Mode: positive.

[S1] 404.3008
Big peaks [50-100%]: 125.0964 [C8H13O+]	140.1433	189.1125 [C9H17O4+]	229.1437 [C12H21O4+ loss of C9H21NO2]
Mid-size peaks [10-50%]: 67.0546 [C5H7+]	71.0858 [C5H11+]	81.0699 [C6H9+]	83.0495 [C5H7O+]	93.0704 [C7H9+]	97.1012 [C7H13+]	99.0805 [C6H11O+]	107.0858 [C8H11+]	109.1012 [C8H13+]	119.0851 [C9H11+]	151.1128	173.1170 [C9H17O3+]	194.1533 [C12H20NO+]	215.9398	227.1282	286.2014 [C15H28NO4+ loss of C6H14O2]	351.2537 [C21H35O4+ loss of 2 H2O + NH3]	386.2883
Small peaks [0-10%]: 201.2494
Result: Best ion formula, uncertain: C21H42NO6+. Estimated probability 0.67. Retention time: 5.1 min.

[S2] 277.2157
Big peaks [50-100%]: 93.0698 [C7H9+ loss of C11H20O2]	277.2157 [C18H29O2+ (precursor)]
Mid-size peaks [10-50%]: 67.0545 [C5H7+]	69.0702 [C5H9+]	71.0857 [C5H11+]	79.0544 [C6H7+ loss of C12H22O2]	81.0700 [C6H9+ loss of C12H20O2]	91.0541 [C7H7+ loss of C11H22O2]	95.0854 [C7H11+ loss of C11H18O2]	105.0700 [C8H9+ loss of C10H20O2]	107.0854 [C8H11+ loss of C10H18O2]	109.1013 [C8H13+ loss of C10H16O2]	119.0852 [C9H11+ loss of C9H18O2]	121.1012 [C9H13+ loss of C9H16O2]	133.1009 [C10H13+ loss of C8H16O2]	135.1168 [C10H15+ loss of C8H14O2]	147.1165 [C11H15+ loss of C7H14O2]	149.1325 [C11H17+ loss of C7H12O2]	161.1327 [C12H17+ loss of C6H12O2]	259.2059 [C18H27O+ loss of H2O]
Small peaks [0-10%]: 83.0856 [C6H11+ loss of C12H18O2]	95.0490 [C6H7O+ loss of C12H22O]	99.0802 [C6H11O+ loss of C12H18O]	151.1115 [C10H15O+ loss of C8H14O]	163.1116 [C11H15O+ loss of C7H14O]	163.1480 [C12H19+ loss of C6H10O2]	165.1272 [C11H17O+ loss of C7H12O]	241.1950 [C18H25+ loss of 2 H2O]
Result: Composition C18H29O2+; not identified further. Estimated probability 1.00. Retention time: 5.1 min.

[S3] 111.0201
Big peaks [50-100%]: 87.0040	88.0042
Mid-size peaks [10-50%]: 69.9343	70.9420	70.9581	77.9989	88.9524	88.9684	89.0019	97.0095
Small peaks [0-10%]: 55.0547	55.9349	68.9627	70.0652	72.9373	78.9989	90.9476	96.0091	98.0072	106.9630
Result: Unassigned. Retention time: 5.0 min.

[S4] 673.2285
Big peaks [50-100%]: 138.0548 [C7H8NO2+]
Mid-size peaks [10-50%]: 121.0283 [C7H5O2+]	126.0547 [C6H8NO2+]	168.0656 [C8H10NO3+]	186.0762 [C8H12NO4+]	204.0866 [C8H14NO5+]	290.0857
Small peaks [0-10%]: 50.9646	70.0658	84.0448	86.0964 [C5H12N+]	97.1082	139.0589	167.0345	197.0448 [C9H9O5+]	205.0895	219.7896	366.1399 [C14H24NO10+]	428.2780	590.6467
Result: Composition C25H41N2O19+; not identified further. Likely class: Organooxygen compounds. Estimated probability 1.00. Retention time: 5.0 min.
Possible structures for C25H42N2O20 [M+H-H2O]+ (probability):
  beta-Neup5Gc-(2->6)-Galp-(1->4)-GlcpNAc, CC(=O)NC1C(O)OC(CO)C(OC2OC(COC3(C(=O)O)CC(O)C(NC(=O)CO)C(C(O)C(O)CO)O3)C(O)C(O)C2O)C1O 0.09
  alpha-Neup5Gc-(2->3)-Galp-(1->4)-GlcNAcp, CC(=O)NC1C(O)OC(CO)C(OC2OC(CO)C(O)C(OC3(C(=O)O)CC(O)C(NC(=O)CO)C(C(O)C(O)CO)O3)C2O)C1O 0.04
  not listed 0.87

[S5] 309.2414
Big peaks [50-100%]: 81.0700 [C6H9+]	277.2159 [C18H29O2+ loss of CH4O]
Mid-size peaks [10-50%]: 67.0546 [C5H7+]	69.0702 [C5H9+]	71.0858 [C5H11+]	79.0544 [C6H7+]	85.1012 [C6H13+]	93.0699 [C7H9+]	95.0855 [C7H11+]	97.0647 [C6H9O+]	97.1012 [C7H13+]	99.0805 [C6H11O+]	105.0698 [C8H9+]	107.0855 [C8H11+]	109.0648 [C7H9O+]	109.1011 [C8H13+]	113.0961 [C7H13O+ loss of C12H20O2]	119.0855 [C9H11+ loss of C10H22O3]	121.1013 [C9H13+ loss of C10H20O3]	123.0803 [C8H11O+ loss of C11H22O2]	125.0960 [C8H13O+ loss of C11H20O2]	133.1010 [C10H13+ loss of C9H20O3]	135.1168 [C10H15+ loss of C9H18O3]	137.0962 [C9H13O+ loss of C10H20O2]	147.1167 [C11H15+ loss of C8H18O3]	151.1117 [C10H15O+ loss of C9H18O2]	165.1270 [C11H17O+ loss of C8H16O2]	309.2430 [C19H33O3+ (precursor)]
Result: Level 3: related to FA 18:3;O, with +CH2 (+14.0157 Da). (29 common, 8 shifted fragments) Ion C19H33O3+, neutral C19H32O3. Suggests one more CH2 (methylated form or homolog). The link is tentative. Retention time: 5.1 min.

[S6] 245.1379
Big peaks [50-100%]: 97.1012 [C7H13+ loss of C5H8O5]	125.0961 [C8H13O+ loss of C4H8O4]	189.1125 [C9H17O4+ loss of C3H4O]	213.1142	245.1374 [C12H21O5+ (precursor)]
Mid-size peaks [10-50%]: 55.0547 [C4H7+ loss of C8H14O5]	57.0340 [C3H5O+ loss of C9H16O4]	67.0546 [C5H7+ loss of C7H14O5]	83.0856 [C6H11+ loss of C6H10O5]	107.0858 [C8H11+ loss of C4H10O5]	131.0018	149.0123	171.1012 [C9H15O3+ loss of C3H6O2]	204.1089
Small peaks [0-10%]: 55.0184	56.9651	69.0703 [C5H9+ loss of C7H12O5]	79.0543 [C6H7+ loss of C6H14O5]	81.0702 [C6H9+ loss of C6H12O5]	93.0698 [C7H9+ loss of C5H12O5]	109.1012 [C8H13+ loss of C4H8O5]	135.0801 [C9H11O+ loss of C3H10O4]	153.0908 [C9H13O2+ loss of C3H8O3]	185.1013	190.1148	191.9384	201.0887	222.1192
Result: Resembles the [M+H]+ spectrum of Diethyl 2-methyl-3-oxosuccinate (CCOC(=O)C(=O)C(C)C(=O)OCC, m/z 203.0914); the precursor differs by +C3H6. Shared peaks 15, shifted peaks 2. That gives C12H20O5 ([M+H]+). The formula is firmer than the structure. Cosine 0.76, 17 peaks. Retention time: 5.1 min.

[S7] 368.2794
Big peaks [50-100%]: 308.2575 [C19H34NO2+ loss of C2H4O2]
Mid-size peaks [10-50%]: 67.0545 [C5H7+]	276.2307	277.2163 [C18H29O2+ loss of C3H9NO2]	368.2801 [C21H38NO4+ (precursor)]
Small peaks [0-10%]: 55.0546	71.0857 [C5H11+]	81.0702 [C6H9+]	93.0698 [C7H9+]	95.0855 [C7H11+]	97.1012	99.0804 [C6H11O+]	105.0697	107.0854 [C8H11+]	109.1012 [C8H13+]	121.1011 [C9H13+]	125.0961 [C8H13O+]	133.1012	135.1169	147.1166 [C11H15+]	149.1326	151.1111	161.1322 [C12H17+]	259.2056 [C18H27O+ loss of C3H11NO3]	291.2320 [C19H31O2+ loss of C2H7NO2]	306.2412	309.2614	350.2692
Result: Composition C21H38NO4+; not identified further. Estimated probability 1.00. Retention time: 4.8 min.

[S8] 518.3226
Big peaks [50-100%]: 104.1070 [C5H14NO+]	184.0733 [C5H15NO4P+]
Mid-size peaks [10-50%]: 86.0966 [C5H12N+]
Small peaks [0-10%]: 60.0813	86.0247	98.8815	103.0572	110.9730	125.0000	335.6750	382.1736	518.3251 [C26H49NO7P+ (precursor)]
Result: LPC 18:3, C26H48NO7P, [M+H]+; lysophosphatidylcholine by its class-specific fragments. Retention time: 5.0 min.

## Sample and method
Organism: Mus musculus
Instrument: Q Exactive
Preparation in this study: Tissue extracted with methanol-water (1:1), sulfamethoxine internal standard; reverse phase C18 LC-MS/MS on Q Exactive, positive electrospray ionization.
This injection: sex: female; extract: methanol-water (1:1); method: C18 reverse phase, positive ESI, Q Exactive; material: uterine cervix
Project: ABX 3D Mouse Plates 17-21
